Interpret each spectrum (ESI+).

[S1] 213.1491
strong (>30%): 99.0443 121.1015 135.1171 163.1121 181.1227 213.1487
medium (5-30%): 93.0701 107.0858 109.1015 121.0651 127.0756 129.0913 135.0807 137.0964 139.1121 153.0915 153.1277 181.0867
Composition C12H21O3+; not identified further. (p = 1.00). Eluted at 362 s.
Annotated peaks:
213.1487: C12H21O3+ precursor
181.1227: C11H17O2+ (loss of CH4O)
163.1121: C11H15O+ (loss of CH6O2)
153.1277: C10H17O+ (loss of C2H4O2)
153.0915: C9H13O2+ (loss of C3H8O)
139.1121: C9H15O+ (loss of C3H6O2)
137.0964: C9H13O+ (loss of C3H8O2)
135.1171: C10H15+ (loss of C2H6O3)
135.0807: C9H11O+ (loss of C3H10O2)
129.0913: C7H13O2+ (loss of C5H8O)
127.0756: C7H11O2+ (loss of C5H10O)
121.1015: C9H13+ (loss of C3H8O3)
109.1015: C8H13+
107.0858: C8H11+
99.0443: C5H7O2+
93.0701: C7H9+

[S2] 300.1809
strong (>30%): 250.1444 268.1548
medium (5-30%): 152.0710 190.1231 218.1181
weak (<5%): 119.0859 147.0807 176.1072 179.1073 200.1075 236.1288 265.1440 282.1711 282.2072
Composition C15H26NO5+; not identified further. (p = 1.00). Eluted at 363 s.
Annotated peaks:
268.1548: C14H22NO4+ (loss of CH4O)
250.1444: C14H20NO3+ (loss of CH6O2)
218.1181: C13H16NO2+ (loss of C2H10O3)
190.1231: C12H16NO+
152.0710: C8H10NO2+
147.0807: C10H11O+

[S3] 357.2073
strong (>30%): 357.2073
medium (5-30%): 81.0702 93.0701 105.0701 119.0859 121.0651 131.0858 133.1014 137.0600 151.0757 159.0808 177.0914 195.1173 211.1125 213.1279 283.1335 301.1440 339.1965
Composition C22H29O4+; not identified further. (p = 1.00). Eluted at 363 s.
Annotated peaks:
357.2073: C22H29O4+ precursor
339.1965: C22H27O3+ (loss of H2O)
301.1440: C18H21O4+ (loss of C4H8)
283.1335: C18H19O3+ (loss of C4H10O)
213.1279: C15H17O+
211.1125: C15H15O+
195.1173: C15H15+
177.0914: C11H13O2+
159.0808: C11H11O+
151.0757: C9H11O2+
137.0600: C8H9O2+
133.1014: C10H13+
131.0858: C10H11+
121.0651: C8H9O+
119.0859: C9H11+
105.0701: C8H9+
93.0701: C7H9+
81.0702: C6H9+

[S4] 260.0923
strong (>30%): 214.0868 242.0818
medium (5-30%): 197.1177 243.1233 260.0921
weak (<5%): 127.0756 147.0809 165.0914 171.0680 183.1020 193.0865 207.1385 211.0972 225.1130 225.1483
Composition C14H14NO4+; not identified further. (p = 1.00). Eluted at 364 s.
Annotated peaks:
260.0921: C14H14NO4+ precursor
242.0818: C14H12NO3+ (loss of H2O)
214.0868: C13H12NO2+ (loss of CH2O2)

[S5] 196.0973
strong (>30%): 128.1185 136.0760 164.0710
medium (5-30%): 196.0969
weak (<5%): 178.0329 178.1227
Composition C10H14NO3+; not identified further. (p = 0.99). Eluted at 365 s.
Annotated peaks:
196.0969: C10H14NO3+ precursor
164.0710: C9H10NO2+ (loss of CH4O)
136.0760: C8H10NO+ (loss of C2H4O2)

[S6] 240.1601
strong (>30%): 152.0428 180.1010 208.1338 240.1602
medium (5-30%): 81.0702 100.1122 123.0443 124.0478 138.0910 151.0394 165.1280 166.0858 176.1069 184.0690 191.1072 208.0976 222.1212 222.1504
Composition C13H22NO3+; not identified further. (p = 0.99). Eluted at 365 s.
Annotated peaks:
240.1602: C13H22NO3+ precursor
208.1338: C12H18NO2+ (loss of CH4O)
191.1072: C12H15O2+ (loss of CH7NO)
176.1069: C11H14NO+ (loss of C2H8O2)
166.0858: C9H12NO2+ (loss of C4H10O)
165.1280: C11H17O+ (loss of C2H5NO2)
138.0910: C8H12NO+
123.0443: C7H7O2+
100.1122: C6H14N+
81.0702: C6H9+

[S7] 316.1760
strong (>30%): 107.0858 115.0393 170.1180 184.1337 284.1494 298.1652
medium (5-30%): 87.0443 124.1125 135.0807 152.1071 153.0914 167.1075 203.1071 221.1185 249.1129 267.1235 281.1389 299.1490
Composition C15H26NO6+; not identified further. (p = 0.99). Eluted at 366 s.
Annotated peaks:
299.1490: C15H23O6+ (loss of NH3)
298.1652: C15H24NO5+ (loss of H2O)
284.1494: C14H22NO5+ (loss of CH4O)
281.1389: C15H21O5+ (loss of H2O + NH3)
267.1235: C14H19O5+ (loss of CH7NO)
249.1129: C14H17O4+ (loss of CH9NO2)
221.1185: C13H17O3+ (loss of C2H9NO3)
203.1071: C13H15O2+
184.1337: C10H18NO2+
170.1180: C9H16NO2+
167.1075: C10H15O2+
153.0914: C9H13O2+
152.1071: C9H14NO+
135.0807: C9H11O+
124.1125: C8H14N+
115.0393: C5H7O3+
107.0858: C8H11+
87.0443: C4H7O2+

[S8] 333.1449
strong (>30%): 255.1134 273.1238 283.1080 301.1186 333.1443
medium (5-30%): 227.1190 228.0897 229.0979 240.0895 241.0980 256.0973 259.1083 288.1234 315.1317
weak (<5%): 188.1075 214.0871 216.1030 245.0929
Likely formula C17H20N2O5 ([M+H]+, ion C17H21N2O5+). (p = 0.87). Eluted at 368 s.
Annotated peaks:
333.1443: C17H21N2O5+ precursor
301.1186: C16H17N2O4+ (loss of CH4O)
288.1234: C16H18NO4+ (loss of CH3NO)
283.1080: C16H15N2O3+ (loss of CH6O2)
273.1238: C15H17N2O3+ (loss of C2H4O2)
259.1083: C14H15N2O3+ (loss of C3H6O2)
256.0973: C15H14NO3+ (loss of C2H7NO2)
255.1134: C15H15N2O2+ (loss of C2H6O3)
245.0929: C13H13N2O3+ (loss of C4H8O2)
241.0980: C14H13N2O2+ (loss of C3H8O3)
240.0895: C14H12N2O2+•
229.0979: C13H13N2O2+
227.1190: C14H15N2O+
216.1030: C13H14NO2+
214.0871: C13H12NO2+
188.1075: C12H14NO+

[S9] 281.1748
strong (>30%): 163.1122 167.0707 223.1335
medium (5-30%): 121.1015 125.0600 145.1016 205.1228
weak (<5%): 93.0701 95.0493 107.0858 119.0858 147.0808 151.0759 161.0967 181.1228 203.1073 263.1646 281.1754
Likely formula C16H24O4 ([M+H]+, ion C16H25O4+). (p = 0.84). Eluted at 368 s.
Annotated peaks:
281.1754: C16H25O4+ precursor
223.1335: C13H19O3+ (loss of C3H6O)
205.1228: C13H17O2+ (loss of C3H8O2)
203.1073: C13H15O2+ (loss of C3H10O2)
167.0707: C9H11O3+
163.1122: C11H15O+
151.0759: C9H11O2+
145.1016: C11H13+
125.0600: C7H9O2+
121.1015: C9H13+

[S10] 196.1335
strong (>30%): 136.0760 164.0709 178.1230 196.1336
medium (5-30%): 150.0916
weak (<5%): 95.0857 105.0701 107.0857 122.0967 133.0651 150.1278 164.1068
Composition C11H18NO2+; not identified further. (p = 1.00). Eluted at 370 s.
Annotated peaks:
196.1336: C11H18NO2+ precursor
178.1230: C11H16NO+ (loss of H2O)
150.0916: C9H12NO+ (loss of C2H6O)
136.0760: C8H10NO+ (loss of C3H8O)

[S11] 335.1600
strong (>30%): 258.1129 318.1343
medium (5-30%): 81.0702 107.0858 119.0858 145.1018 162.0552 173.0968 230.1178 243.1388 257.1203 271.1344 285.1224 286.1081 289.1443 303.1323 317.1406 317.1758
Composition C17H23N2O5+; not identified further. (p = 0.91). Eluted at 371 s.
Annotated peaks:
318.1343: C17H20NO5+ (loss of NH3)
286.1081: C16H16NO4+ (loss of CH7NO)
258.1129: C15H16NO3+ (loss of C2H7NO2)
243.1388: C16H19O2+ (loss of CH4N2O3)
230.1178: C14H16NO2+
173.0968: C12H13O+
162.0552: C9H8NO2+
145.1018: C11H13+
119.0858: C9H11+
107.0858: C8H11+
81.0702: C6H9+

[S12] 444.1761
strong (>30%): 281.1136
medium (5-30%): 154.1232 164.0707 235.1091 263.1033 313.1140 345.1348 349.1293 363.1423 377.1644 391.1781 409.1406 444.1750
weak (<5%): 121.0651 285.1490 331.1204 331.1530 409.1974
No annotation. Eluted at 371 s.

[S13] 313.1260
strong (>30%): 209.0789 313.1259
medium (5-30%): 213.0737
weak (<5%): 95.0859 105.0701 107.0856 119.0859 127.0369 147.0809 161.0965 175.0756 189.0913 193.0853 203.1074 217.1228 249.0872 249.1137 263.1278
Likely formula C13H22O7 ([M+Na]+, ion C13H22NaO7+). (p = 0.91). Eluted at 372 s.
Annotated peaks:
313.1259: C13H22NaO7+ precursor
213.0737: C8H14NaO5+
209.0789: C9H14NaO4+
127.0369: C4H8NaO3+
Ranked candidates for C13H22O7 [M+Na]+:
0.11 COC(=O)CC(C)OC(=O)CC(C)OC(=O)CC(C)O
0.89 something else

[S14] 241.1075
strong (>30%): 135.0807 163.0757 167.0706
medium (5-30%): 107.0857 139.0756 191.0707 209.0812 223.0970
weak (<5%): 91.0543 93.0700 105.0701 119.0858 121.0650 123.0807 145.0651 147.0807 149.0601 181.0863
Likely formula C12H16O5 ([M+H]+, ion C12H17O5+). (p = 0.91). Eluted at 372 s.
Annotated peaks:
223.0970: C12H15O4+ (loss of H2O)
209.0812: C11H13O4+ (loss of CH4O)
191.0707: C11H11O3+ (loss of CH6O2)
181.0863: C10H13O3+ (loss of C2H4O2)
167.0706: C9H11O3+ (loss of C3H6O2)
163.0757: C10H11O2+ (loss of C2H6O3)
147.0807: C10H11O+ (loss of C2H6O4)
139.0756: C8H11O2+
135.0807: C9H11O+
107.0857: C8H11+

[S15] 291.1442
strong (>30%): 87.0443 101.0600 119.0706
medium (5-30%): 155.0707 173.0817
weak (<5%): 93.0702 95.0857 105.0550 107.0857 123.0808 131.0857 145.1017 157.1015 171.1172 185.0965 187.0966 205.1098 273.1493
Likely formula C13H22O7 ([M+H]+, ion C13H23O7+). (p = 0.98). Eluted at 373 s.
Annotated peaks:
173.0817: C8H13O4+
155.0707: C8H11O3+
119.0706: C5H11O3+
101.0600: C5H9O2+
87.0443: C4H7O2+

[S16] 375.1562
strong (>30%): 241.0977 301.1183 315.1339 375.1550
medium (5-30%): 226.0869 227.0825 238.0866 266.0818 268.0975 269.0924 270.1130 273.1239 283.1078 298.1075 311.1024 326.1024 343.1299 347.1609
Likely formula C19H22N2O6 ([M+H]+, ion C19H23N2O6+). (p = 0.92). Eluted at 374 s.
Annotated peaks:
375.1550: C19H23N2O6+ precursor
347.1609: C18H23N2O5+ (loss of CO)
343.1299: C18H19N2O5+ (loss of CH4O)
326.1024: C18H16NO5+ (loss of CH7NO)
315.1339: C17H19N2O4+ (loss of C2H4O2)
311.1024: C17H15N2O4+ (loss of C2H8O2)
301.1183: C16H17N2O4+ (loss of C3H6O2)
298.1075: C17H16NO4+ (loss of C2H7NO2)
283.1078: C16H15N2O3+ (loss of C3H8O3)
273.1239: C15H17N2O3+
270.1130: C16H16NO3+
269.0924: C15H13N2O3+
268.0975: C16H14NO3+
266.0818: C16H12NO3+
241.0977: C14H13N2O2+
238.0866: C15H12NO2+
227.0825: C13H11N2O2+
226.0869: C14H12NO2+

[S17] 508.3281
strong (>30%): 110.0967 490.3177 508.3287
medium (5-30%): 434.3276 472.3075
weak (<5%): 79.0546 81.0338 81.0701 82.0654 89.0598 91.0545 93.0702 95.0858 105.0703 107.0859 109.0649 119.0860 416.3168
Composition C28H46NO7+; not identified further. (p = 1.00). Eluted at 376 s.
Annotated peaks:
508.3287: C28H46NO7+ precursor
490.3177: C28H44NO6+ (loss of H2O)
472.3075: C28H42NO5+ (loss of 2 H2O)
434.3276: C26H44NO4+ (loss of C2H2O3)
416.3168: C26H42NO3+ (loss of C2H4O4)
110.0967: C7H12N+
109.0649: C7H9O+
107.0859: C8H11+
93.0702: C7H9+
91.0545: C7H7+
81.0701: C6H9+

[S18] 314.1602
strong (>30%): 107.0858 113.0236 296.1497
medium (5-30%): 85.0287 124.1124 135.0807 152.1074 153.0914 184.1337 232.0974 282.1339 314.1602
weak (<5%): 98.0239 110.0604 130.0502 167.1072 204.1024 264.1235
Composition C15H24NO6+; not identified further. Class: Fatty Acyls. (p = 0.96). Eluted at 378 s.
Annotated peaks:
314.1602: C15H24NO6+ precursor
296.1497: C15H22NO5+ (loss of H2O)
282.1339: C14H20NO5+ (loss of CH4O)
232.0974: C13H14NO3+ (loss of C2H10O3)
184.1337: C10H18NO2+
153.0914: C9H13O2+
152.1074: C9H14NO+
135.0807: C9H11O+
124.1124: C8H14N+
113.0236: C5H5O3+
107.0858: C8H11+
85.0287: C4H5O2+

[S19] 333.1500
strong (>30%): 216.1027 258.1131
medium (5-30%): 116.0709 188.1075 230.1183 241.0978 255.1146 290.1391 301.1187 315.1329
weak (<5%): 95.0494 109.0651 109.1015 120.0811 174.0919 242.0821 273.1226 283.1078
No confident match or formula. Eluted at 380 s.

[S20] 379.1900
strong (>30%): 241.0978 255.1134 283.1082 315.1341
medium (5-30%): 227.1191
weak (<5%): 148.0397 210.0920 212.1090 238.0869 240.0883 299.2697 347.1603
Unassigned. Eluted at 380 s.

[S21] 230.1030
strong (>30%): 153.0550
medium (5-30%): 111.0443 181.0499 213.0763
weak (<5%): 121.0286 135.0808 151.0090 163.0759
Composition C10H16NO5+; not identified further. (p = 1.00). Eluted at 381 s.
Annotated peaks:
213.0763: C10H13O5+ (loss of NH3)
181.0499: C9H9O4+ (loss of CH7NO)
153.0550: C8H9O3+ (loss of C2H7NO2)
111.0443: C6H7O2+

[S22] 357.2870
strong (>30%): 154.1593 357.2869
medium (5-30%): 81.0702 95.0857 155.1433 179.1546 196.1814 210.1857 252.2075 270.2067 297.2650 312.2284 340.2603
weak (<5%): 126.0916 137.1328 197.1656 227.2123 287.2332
Ion formula probably C18H37N4O3+. (p = 0.89). Eluted at 382 s.
Annotated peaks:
357.2869: C18H37N4O3+ precursor
340.2603: C18H34N3O3+ (loss of NH3)
312.2284: C16H30N3O3+ (loss of C2H7N)
297.2650: C16H33N4O+ (loss of C2H4O2)
287.2332: C15H31N2O3+ (loss of C3H6N2)
270.2067: C15H28NO3+ (loss of C3H9N3)
252.2075: C14H26N3O+
227.2123: C13H27N2O+
210.1857: C13H24NO+
197.1656: C11H21N2O+
196.1814: C11H22N3+
179.1546: C11H19N2+
155.1433: C10H19O+
154.1593: C10H20N+
137.1328: C10H17+
126.0916: C7H12NO+
95.0857: C7H11+
81.0702: C6H9+

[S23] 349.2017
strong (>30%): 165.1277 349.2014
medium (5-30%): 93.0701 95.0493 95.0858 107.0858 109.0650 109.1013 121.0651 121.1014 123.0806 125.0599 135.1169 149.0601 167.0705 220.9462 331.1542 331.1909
Composition C20H29O5+; not identified further. (p = 1.00). Eluted at 384 s.
Annotated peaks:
349.2014: C20H29O5+ precursor
331.1909: C20H27O4+ (loss of H2O)
167.0705: C9H11O3+
165.1277: C11H17O+
149.0601: C9H9O2+
135.1169: C10H15+
125.0599: C7H9O2+
123.0806: C8H11O+
121.1014: C9H13+
121.0651: C8H9O+
109.1013: C8H13+
109.0650: C7H9O+
107.0858: C8H11+
95.0858: C7H11+
95.0493: C6H7O+
93.0701: C7H9+

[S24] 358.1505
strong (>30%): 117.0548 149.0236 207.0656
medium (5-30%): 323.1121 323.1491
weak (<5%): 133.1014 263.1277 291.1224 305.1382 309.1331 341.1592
Likely formula C16H20O8 ([M+NH4]+, ion C16H24NO8+). Class: Benzene and substituted derivatives. (p = 0.96). Eluted at 385 s.
Annotated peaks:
207.0656: C11H11O4+
149.0236: C8H5O3+
117.0548: C5H9O3+

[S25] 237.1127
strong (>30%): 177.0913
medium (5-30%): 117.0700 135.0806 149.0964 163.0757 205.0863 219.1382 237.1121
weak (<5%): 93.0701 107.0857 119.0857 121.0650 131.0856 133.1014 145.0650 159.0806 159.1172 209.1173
Composition C13H17O4+; not identified further. (p = 1.00). Eluted at 387 s.
Annotated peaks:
237.1121: C13H17O4+ precursor
205.0863: C12H13O3+ (loss of CH4O)
177.0913: C11H13O2+ (loss of C2H4O2)
163.0757: C10H11O2+ (loss of C3H6O2)
159.1172: C12H15+ (loss of CH2O4)
149.0964: C10H13O+ (loss of C3H4O3)
135.0806: C9H11O+
119.0857: C9H11+
117.0700: C9H9+

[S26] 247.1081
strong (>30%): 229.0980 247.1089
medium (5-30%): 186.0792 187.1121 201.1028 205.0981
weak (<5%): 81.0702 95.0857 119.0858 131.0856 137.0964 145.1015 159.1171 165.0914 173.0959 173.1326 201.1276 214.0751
Likely formula C13H14N2O3 ([M+H]+, ion C13H15N2O3+). (p = 0.97). Eluted at 388 s.
Annotated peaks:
247.1089: C13H15N2O3+ precursor
229.0980: C13H13N2O2+ (loss of H2O)
205.0981: C11H13N2O2+ (loss of C2H2O)
201.1028: C12H13N2O+ (loss of CH2O2)
186.0792: C11H10N2O+•
159.1171: C12H15+ (loss of CN2O3)

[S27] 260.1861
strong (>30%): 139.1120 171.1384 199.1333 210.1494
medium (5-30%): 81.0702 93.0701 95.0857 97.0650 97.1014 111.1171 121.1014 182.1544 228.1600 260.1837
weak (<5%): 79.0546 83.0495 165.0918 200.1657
Composition C13H26NO4+; not identified further. (p = 0.99). Eluted at 389 s.
Annotated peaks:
260.1837: C13H26NO4+ precursor
228.1600: C12H22NO3+ (loss of CH4O)
210.1494: C12H20NO2+ (loss of CH6O2)
199.1333: C11H19O3+ (loss of C2H7NO)
182.1544: C11H20NO+ (loss of C2H6O3)
171.1384: C10H19O2+ (loss of C3H7NO2)
139.1120: C9H15O+
121.1014: C9H13+
111.1171: C8H15+
97.1014: C7H13+
97.0650: C6H9O+
95.0857: C7H11+
93.0701: C7H9+
81.0702: C6H9+

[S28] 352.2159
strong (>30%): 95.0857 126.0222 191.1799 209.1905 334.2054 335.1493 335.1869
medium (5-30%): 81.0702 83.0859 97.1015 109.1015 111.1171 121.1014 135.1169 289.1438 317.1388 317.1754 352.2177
Likely formula C16H33NO5S ([M+H]+, ion C16H34NO5S+). Class: Fatty Acyls. (p = 0.95). Eluted at 389 s.
Annotated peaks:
352.2177: C16H34NO5S+ precursor
334.2054: C16H32NO4S+ (loss of H2O)
209.1905: C14H25O+
191.1799: C14H23+
135.1169: C10H15+
126.0222: C2H8NO3S+
121.1014: C9H13+
111.1171: C8H15+
109.1015: C8H13+
97.1015: C7H13+
95.0857: C7H11+
83.0859: C6H11+
81.0702: C6H9+

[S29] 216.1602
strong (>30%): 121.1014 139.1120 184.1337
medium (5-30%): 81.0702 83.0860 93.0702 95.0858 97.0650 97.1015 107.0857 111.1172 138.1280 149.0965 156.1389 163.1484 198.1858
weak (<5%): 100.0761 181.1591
Likely formula C11H21NO3 ([M+H]+, ion C11H22NO3+). Class: Fatty Acyls. (p = 0.99). Eluted at 392 s.
Annotated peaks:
184.1337: C10H18NO2+ (loss of CH4O)
156.1389: C9H18NO+ (loss of C2H4O2)
149.0965: C10H13O+ (loss of CH9NO2)
139.1120: C9H15O+ (loss of C2H7NO2)
138.1280: C9H16N+ (loss of C2H6O3)
121.1014: C9H13+ (loss of C2H9NO3)
111.1172: C8H15+
107.0857: C8H11+
100.0761: C5H10NO+
97.1015: C7H13+
97.0650: C6H9O+
95.0858: C7H11+
93.0702: C7H9+
83.0860: C6H11+
81.0702: C6H9+

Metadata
Source given for the study: environmental samples
Instrument: Q Exactive
Preparation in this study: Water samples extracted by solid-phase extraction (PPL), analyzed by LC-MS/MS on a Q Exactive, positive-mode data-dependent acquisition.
Setting: coral reef, Moorea
Extract: solid-phase extraction (PPL)
Material: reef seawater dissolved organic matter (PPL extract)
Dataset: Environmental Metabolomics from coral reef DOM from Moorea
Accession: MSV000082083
